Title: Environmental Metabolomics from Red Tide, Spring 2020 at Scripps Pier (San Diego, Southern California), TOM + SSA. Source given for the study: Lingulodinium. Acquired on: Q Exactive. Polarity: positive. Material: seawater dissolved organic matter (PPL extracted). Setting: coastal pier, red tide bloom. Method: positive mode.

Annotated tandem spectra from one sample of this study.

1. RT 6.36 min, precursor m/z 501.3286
[86.0970:100] "C5H12N+"
[243.1339:88] "C11H19N2O4+"
[215.1390:68] "C10H19N2O3+"
[183.1129:48] "C9H15N2O2+"
[146.1176:32] "C7H16NO2+"
[259.2015:29] "C13H27N2O3+"
[356.2180:9] "C17H30N3O5+"
[170.1175:7] "C9H16NO2+"
[102.0553:5] "C4H8NO2+"
[116.0709:4] "C5H10NO2+"
[199.1805:3]
[84.0450:3]
[84.0814:3]
[120.0810:3]
[138.0914:3]
[129.1023:2]
[311.1965:2]
[155.1178:2]
Interpretation: C24H45N4O7+; most likely C24H44N4O7 as [M+H]+. No structure assigned. Likely class: Polypeptides. (p = 0.94)

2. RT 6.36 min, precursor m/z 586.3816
[171.1491:100] "C9H19N2O+"
[199.1441:99] "C10H19N2O2+"
[215.1389:97] "C10H19N2O3+"
[328.1864:94] "C15H26N3O5+"
[86.0969:80] "C5H12N+"
[243.1339:43] "C11H19N2O4+"
[146.1175:41] "C7H16NO2+"
[342.2023:26] "C16H28N3O5+"
[229.1184:25] "C10H17N2O4+"
[201.1232:25] "C9H17N2O3+"
[183.1491:18] "C10H19N2O+"
[185.1648:18] "C10H21N2O+"
[211.1440:18] "C11H19N2O2+"
[213.1597:18] "C11H21N2O2+"
[116.0709:17] "C5H10NO2+"
[102.0553:17] "C4H8NO2+"
[413.2758:16] "C20H37N4O5+"
[441.2704:12] "C21H37N4O6+"
Interpretation: C28H52N5O8+; most likely C28H51N5O8 as [M+H]+. No structure assigned. Likely class: Carboxylic acids and derivatives. (p = 0.97)

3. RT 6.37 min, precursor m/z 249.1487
[149.0960:100] "C10H13O+"
[189.1272:18] "C13H17O+"
[95.0495:16] "C6H7O+"
[231.1377:14] "C15H19O2+"
[175.1480:13] "C13H19+"
[203.1429:12] "C14H19O+"
[137.0960:5] "C9H13O+"
[249.1481:4] "C15H21O3+ (precursor)"
[119.0857:4]
[113.0599:3]
[133.1012:3]
[187.1116:3]
[185.1324:3]
[121.1013:3]
[93.0703:2]
[105.0701:2]
[161.0960:2]
[213.1271:2]
Interpretation: Composition C15H21O3+; not identified further. (p = 1.00)

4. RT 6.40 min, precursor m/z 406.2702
[86.0970:100] "C5H12N+"
[120.0810:90]
[233.1648:49] "C14H21N2O+"
[180.1019:27] "C10H14NO2+"
[199.1805:25] "C11H23N2O+"
[146.1176:22] "C7H16NO2+"
[261.1599:12] "C15H21N2O2+"
[152.0706:8] "C8H10NO2+"
[293.1859:8] "C16H25N2O3+"
[227.1755:8] "C12H23N2O2+"
[91.0547:4]
[388.2057:3]
[93.0704:3]
[234.1487:3]
[79.0549:2]
[127.0310:2]
[126.0552:2]
[84.0813:2]
Interpretation: C22H36N3O4+; most likely C22H35N3O4 as [M+H]+. No structure assigned. Likely class: Polypeptides. (p = 0.98).
Candidates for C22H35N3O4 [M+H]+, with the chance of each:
COC(=O)C(Cc1ccccc1)NC(=O)C(CC(C)C)NC(=O)C(N)CC(C)C (in silico) 0.19
none of these 0.81

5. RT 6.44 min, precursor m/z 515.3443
[86.0970:100] "C5H12N+"
[229.1546:82] "C11H21N2O3+"
[257.1495:71] "C12H21N2O4+"
[116.0709:37] "C5H10NO2+"
[259.2015:35] "C13H27N2O3+"
[146.1176:34] "C7H16NO2+"
[197.1285:17] "C10H17N2O2+"
[211.1441:11] "C11H19N2O2+"
[184.1333:10] "C10H18NO2+"
[84.0450:10] "C4H6NO+"
[370.2337:8] "C18H32N3O5+"
[271.1652:6] "C13H23N2O4+"
[199.1805:6] "C11H23N2O+"
[239.1389:6] "C12H19N2O3+"
[120.0810:5]
[152.1070:4]
[227.1755:3]
[98.0604:2]
Interpretation: C25H47N4O7+; most likely C25H46N4O7 as [M+H]+. No structure assigned. Likely class: Polypeptides. (p = 0.98)

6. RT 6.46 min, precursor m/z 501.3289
[86.0970:100] "C5H12N+"
[215.1391:97] "C10H19N2O3+"
[243.1340:78] "C11H19N2O4+"
[183.1129:36] "C9H15N2O2+"
[146.1176:32] "C7H16NO2+"
[259.2016:27] "C13H27N2O3+"
[501.3327:26] "C24H45N4O7+ (precursor)"
[170.1176:11] "C9H16NO2+"
[483.3214:8]
[356.2182:7] "C17H30N3O5+"
[102.0554:7] "C4H8NO2+"
[116.0709:6] "C5H10NO2+"
[84.0450:3]
[199.1804:3]
[120.0810:3]
[141.1023:3]
[138.0913:3]
[84.0814:2]
Interpretation: C24H45N4O7+; most likely C24H44N4O7 as [M+H]+. No structure assigned. (p = 0.94)

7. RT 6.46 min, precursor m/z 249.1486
[149.0961:100] "C10H13O+"
[249.1483:60] "C15H21O3+ (precursor)"
[109.0287:38] "C6H5O2+"
[231.1378:23] "C15H19O2+"
[189.1273:18] "C13H17O+"
[95.0496:17] "C6H7O+"
[203.1430:13] "C14H19O+"
[175.1480:13] "C13H19+"
[175.0752:8] "C11H11O2+"
[119.0857:6] "C9H11+"
[137.0960:5] "C9H13O+"
[161.0960:5] "C11H13O+"
[137.0597:5] "C8H9O2+"
[189.0911:5] "C12H13O2+"
[151.0753:4] "C9H11O2+"
[185.1324:4] "C14H17+"
[133.1012:4] "C10H13+"
[121.1013:4] "C9H13+"
Interpretation: Composition C15H21O3+; not identified further. (p = 1.00)

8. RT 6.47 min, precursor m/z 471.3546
[86.0970:100] "C5H12N+"
[185.1649:42] "C10H21N2O+"
[213.1598:42] "C11H21N2O2+"
[259.2016:30] "C13H27N2O3+"
[146.1176:30] "C7H16NO2+"
[199.1806:10] "C11H23N2O+"
[227.1754:8] "C12H23N2O2+"
[326.2435:6] "C17H32N3O3+"
[245.1858:4] "C12H25N2O3+"
[120.0811:4]
[116.0709:3]
[84.0814:3]
[130.0863:3]
[84.0450:3]
[102.0555:2]
[281.2222:2]
[216.1309:2]
[215.1281:2]
Interpretation: C24H47N4O5+; most likely C24H46N4O5 as [M+H]+. No structure assigned. Likely class: Polypeptides. (p = 0.95)

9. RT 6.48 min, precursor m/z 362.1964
[251.1427:100] "C18H19O+"
[91.0547:46] "C7H7+"
[344.1853:42] "C20H26NO4+"
[268.1693:29] "C18H22NO+"
[223.1479:23] "C17H19+"
[120.0809:18]
[141.0697:17] "C11H9+"
[326.1747:15] "C20H24NO3+"
[155.0854:15] "C12H11+"
[117.0700:14] "C9H9+"
[131.0855:14] "C10H11+"
[233.1322:13] "C18H17+"
[208.0965:13] "C11H14NO3+"
[158.0963:13] "C11H12N+"
[129.0699:11] "C10H9+"
[178.0862:10] "C10H12NO2+"
[362.1960:10] "C20H28NO5+ (precursor)"
[286.1798:10] "C18H24NO2+"
Interpretation: Composition C20H28NO5+; not identified further. (p = 1.00)

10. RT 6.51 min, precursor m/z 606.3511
[86.0970:100] "C5H12N+"
[120.0810:86]
[116.0709:55] "C5H10NO2+"
[263.1391:49] "C14H19N2O3+"
[348.1556:44] "C17H22N3O5+"
[146.1177:42] "C7H16NO2+"
[291.1339:33] "C15H19N2O4+"
[186.0915:29] "C12H12NO+"
[229.1548:26] "C11H21N2O3+"
[243.1339:25] "C11H19N2O4+"
[180.1020:24] "C10H14NO2+"
[314.1710:23] "C14H24N3O5+"
[84.0450:22] "C4H6NO+"
[215.1390:19] "C10H19N2O3+"
[143.1180:18] "C7H15N2O+"
[211.1442:18] "C11H19N2O2+"
[433.2450:15] "C22H33N4O5+"
[183.1129:13] "C9H15N2O2+"
Interpretation: C30H48N5O8+; most likely C30H47N5O8 as [M+H]+. No structure assigned. Likely class: Polypeptides. (p = 0.93)

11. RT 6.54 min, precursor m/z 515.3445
[229.1547:100] "C11H21N2O3+"
[86.0970:99] "C5H12N+"
[257.1495:72] "C12H21N2O4+"
[259.2015:41] "C13H27N2O3+"
[146.1176:39] "C7H16NO2+"
[116.0709:32] "C5H10NO2+"
[211.1441:24] "C11H19N2O2+"
[197.1285:19] "C10H17N2O2+"
[239.1390:16] "C12H19N2O3+"
[184.1332:14] "C10H18NO2+"
[84.0450:10] "C4H6NO+"
[370.2339:9] "C18H32N3O5+"
[199.1805:5] "C11H23N2O+"
[129.0659:4]
[152.1071:4]
[352.2229:3]
[98.0604:3]
[120.0810:2]
Interpretation: C25H47N4O7+; most likely C25H46N4O7 as [M+H]+. No structure assigned. Likely class: Polypeptides. (p = 0.98)

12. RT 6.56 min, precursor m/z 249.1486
[249.1484:100] "C15H21O3+ (precursor)"
[149.0962:74] "C10H13O+"
[109.0288:53] "C6H5O2+"
[231.1380:33] "C15H19O2+"
[189.1274:17] "C13H17O+"
[213.1274:15] "C15H17O+"
[95.0497:14] "C6H7O+"
[203.1431:13] "C14H19O+"
[175.0753:12] "C11H11O2+"
[175.1481:11] "C13H19+"
[119.0858:8] "C9H11+"
[161.0962:7] "C11H13O+"
[189.0911:7] "C12H13O2+"
[151.0754:7] "C9H11O2+"
[137.0598:7] "C8H9O2+"
[185.1325:6] "C14H17+"
[147.0805:6] "C10H11O+"
[133.1014:5] "C10H13+"
Interpretation: C15H21O3+; most likely C15H20O3 as [M+H]+. No structure assigned. (p = 0.72)

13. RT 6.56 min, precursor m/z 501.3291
[215.1391:100] "C10H19N2O3+"
[86.0970:68] "C5H12N+"
[243.1340:53] "C11H19N2O4+"
[116.0710:34] "C5H10NO2+"
[146.1177:29] "C7H16NO2+"
[259.2017:22] "C13H27N2O3+"
[285.1445:13] "C13H21N2O5+"
[170.1176:10] "C9H16NO2+"
[84.0450:9] "C4H6NO+"
[183.1129:8] "C9H15N2O2+"
[102.0554:7] "C4H8NO2+"
[501.3347:6]
[356.2191:6] "C17H30N3O5+"
[169.0973:5] "C8H13N2O2+"
[141.1022:4]
[197.0924:3]
[120.0811:3]
[147.0763:3]
Interpretation: C24H45N4O7+; most likely C24H44N4O7 as [M+H]+. No structure assigned. Likely class: Polypeptides. (p = 0.93)

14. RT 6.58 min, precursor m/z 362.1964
[251.1429:100] "C18H19O+"
[91.0547:45] "C7H7+"
[344.1856:43] "C20H26NO4+"
[268.1695:30] "C18H22NO+"
[223.1481:23] "C17H19+"
[120.0810:19]
[141.0699:16] "C11H9+"
[326.1750:16] "C20H24NO3+"
[155.0854:15] "C12H11+"
[117.0701:14] "C9H9+"
[233.1324:13] "C18H17+"
[208.0967:13] "C11H14NO3+"
[131.0856:12] "C10H11+"
[158.0964:12] "C11H12N+"
[129.0700:11] "C10H9+"
[178.0862:11] "C10H12NO2+"
[362.1968:11] "C20H28NO5+ (precursor)"
[286.1799:10] "C18H24NO2+"
Interpretation: Composition C20H28NO5+; not identified further. (p = 1.00)

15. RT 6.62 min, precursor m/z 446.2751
[361.2008:100] "C21H29O5+"
[181.1222:94] "C11H17O2+"
[329.1746:82] "C20H25O4+"
[319.1901:52] "C19H27O4+"
[347.1852:51] "C20H27O5+"
[301.1797:46] "C19H25O3+"
[143.0703:45] "C7H11O3+"
[163.1117:44] "C11H15O+"
[379.2115:38] "C21H31O6+"
[351.2165:36] "C20H31O5+"
[191.0702:27] "C11H11O3+"
[115.0756:24] "C6H11O2+"
[273.1119:23]
[95.0496:22] "C6H7O+"
[311.1640:21]
[287.1638:20]
[410.2648:20]
[149.0597:20] "C9H9O2+"
Interpretation: C22H40NO8+; most likely C22H36O8 as [M+NH4]+. No structure assigned. (p = 0.93)

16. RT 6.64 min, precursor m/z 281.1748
[249.1485:100] "C15H21O3+"
[231.1379:38] "C15H19O2+"
[267.1590:28] "C15H23O4+"
[111.0808:22] "C7H11O+"
[203.1431:21] "C14H19O+"
[189.1275:19] "C13H17O+"
[165.0911:17] "C10H13O2+"
[171.1169:16] "C13H15+"
[133.1013:15] "C10H13+"
[119.0858:15] "C9H11+"
[127.0755:12] "C7H11O2+"
[161.1325:12] "C12H17+"
[213.1273:12] "C15H17O+"
[147.1169:11] "C11H15+"
[135.1169:11] "C10H15+"
[185.1325:10] "C14H17+"
[281.1757:10] "C16H25O4+ (precursor)"
[109.1015:9] "C8H13+"
Interpretation: C16H25O4+; most likely C16H24O4 as [M+H]+. No structure assigned. (p = 0.94)

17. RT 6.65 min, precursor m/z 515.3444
[229.1547:100] "C11H21N2O3+"
[86.0970:95] "C5H12N+"
[257.1495:59] "C12H21N2O4+"
[211.1441:44] "C11H19N2O2+"
[146.1176:42] "C7H16NO2+"
[259.2016:39] "C13H27N2O3+"
[239.1390:35] "C12H19N2O3+"
[116.0709:23] "C5H10NO2+"
[197.1286:18] "C10H17N2O2+"
[184.1333:14] "C10H18NO2+"
[84.0450:11] "C4H6NO+"
[352.2231:9] "C18H30N3O4+"
[370.2338:8] "C18H32N3O5+"
[98.0605:7] "C5H8NO+"
[199.1806:6] "C11H23N2O+"
[129.0659:5] "C5H9N2O2+"
[152.1069:5] "C9H14NO+"
[225.1235:5] "C11H17N2O3+"
Interpretation: C25H47N4O7+; most likely C25H46N4O7 as [M+H]+. No structure assigned. Likely class: Polypeptides. (p = 0.98)

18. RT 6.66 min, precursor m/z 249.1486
[249.1484:100] "C15H21O3+ (precursor)"
[231.1379:47] "C15H19O2+"
[213.1274:42] "C15H17O+"
[109.0288:31] "C6H5O2+"
[149.0962:27] "C10H13O+"
[189.1274:25] "C13H17O+"
[119.0858:18] "C9H11+"
[171.1169:17] "C13H15+"
[203.1432:15] "C14H19O+"
[185.1326:14] "C14H17+"
[175.0753:14] "C11H11O2+"
[147.0804:14] "C10H11O+"
[145.1013:11] "C11H13+"
[133.1013:11] "C10H13+"
[161.1326:11] "C12H17+"
[195.1167:10] "C15H15+"
[111.0809:10] "C7H11O+"
[161.0961:10] "C11H13O+"
Interpretation: Composition C15H21O3+; not identified further. (p = 1.00)

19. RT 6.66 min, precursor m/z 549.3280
[86.0970:100] "C5H12N+"
[271.1652:72] "C13H23N2O4+"
[120.0810:61]
[116.0709:56] "C5H10NO2+"
[257.1496:45] "C12H21N2O4+"
[233.1649:44] "C14H21N2O+"
[229.1547:32] "C11H21N2O3+"
[261.1597:31] "C15H21N2O2+"
[211.1442:22] "C11H19N2O2+"
[197.1286:21] "C10H17N2O2+"
[180.1020:21] "C10H14NO2+"
[84.0450:19] "C4H6NO+"
[146.1177:14] "C7H16NO2+"
[293.1859:12] "C16H25N2O3+"
[98.0605:12] "C5H8NO+"
[263.1391:10] "C14H19N2O3+"
[404.2184:9] "C21H30N3O5+"
[289.1757:9] "C13H25N2O5+"
Interpretation: C28H45N4O7+; most likely C28H44N4O7 as [M+H]+. No structure assigned. Likely class: Polypeptides. (p = 0.91)

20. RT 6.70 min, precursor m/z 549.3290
[86.0970:100] "C5H12N+"
[271.1652:70] "C13H23N2O4+"
[120.0810:68]
[116.0709:60] "C5H10NO2+"
[233.1649:41] "C14H21N2O+"
[257.1495:40] "C12H21N2O4+"
[229.1547:34] "C11H21N2O3+"
[261.1598:30] "C15H21N2O2+"
[211.1442:26] "C11H19N2O2+"
[84.0450:23] "C4H6NO+"
[180.1020:21] "C10H14NO2+"
[197.1285:21] "C10H17N2O2+"
[146.1177:14] "C7H16NO2+"
[98.0605:13] "C5H8NO+"
[293.1855:12] "C16H25N2O3+"
[404.2182:9] "C21H30N3O5+"
[289.1758:9] "C13H25N2O5+"
[263.1394:8] "C14H19N2O3+"
Interpretation: C28H45N4O7+; most likely C28H44N4O7 as [M+H]+. No structure assigned. Likely class: Polypeptides. (p = 0.91)
